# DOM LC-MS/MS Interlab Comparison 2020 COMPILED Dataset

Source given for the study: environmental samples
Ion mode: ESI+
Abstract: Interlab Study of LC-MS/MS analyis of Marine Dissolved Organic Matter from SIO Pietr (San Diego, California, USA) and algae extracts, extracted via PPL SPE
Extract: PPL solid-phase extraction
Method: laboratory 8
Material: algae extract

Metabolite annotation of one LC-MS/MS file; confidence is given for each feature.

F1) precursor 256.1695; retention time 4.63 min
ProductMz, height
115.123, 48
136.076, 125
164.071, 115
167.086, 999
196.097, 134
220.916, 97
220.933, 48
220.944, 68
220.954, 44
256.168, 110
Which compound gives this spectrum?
Ion formula C17H22NO+; adduct and structure open. Class: Benzene and substituted derivatives. (p = 0.93).
Fragment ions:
- 136.076 C8H10NO+
- 167.086 C13H11+ loss of C4H11NO
- 256.168 C17H22NO+ precursor

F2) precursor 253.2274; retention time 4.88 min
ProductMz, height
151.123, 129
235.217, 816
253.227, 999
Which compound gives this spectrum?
C15H29N2O+; most likely C15H28N2O as [M+H]+. No structure assigned. (p = 0.96).
Fragment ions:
- 151.123 C9H15N2+
- 235.217 C15H27N2+ loss of H2O
- 253.227 C15H29N2O+ precursor

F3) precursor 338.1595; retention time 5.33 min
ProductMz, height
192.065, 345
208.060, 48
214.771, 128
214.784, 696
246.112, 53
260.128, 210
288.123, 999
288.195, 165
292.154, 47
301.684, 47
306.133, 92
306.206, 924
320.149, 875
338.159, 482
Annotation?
C17H24NO6+; most likely C17H23NO6 as [M+H]+. No structure assigned. (p = 0.94).
Fragment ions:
- 192.065 C10H10NO3+
- 208.060 C10H10NO4+
- 246.112 C14H16NO3+ loss of C3H8O3
- 260.128 C15H18NO3+ loss of C2H6O3
- 288.123 C16H18NO4+ loss of CH6O2
- 292.154 C16H22NO4+ loss of CH2O2
- 306.133 C16H20NO5+ loss of CH4O
- 320.149 C17H22NO5+ loss of H2O
- 338.159 C17H24NO6+ precursor
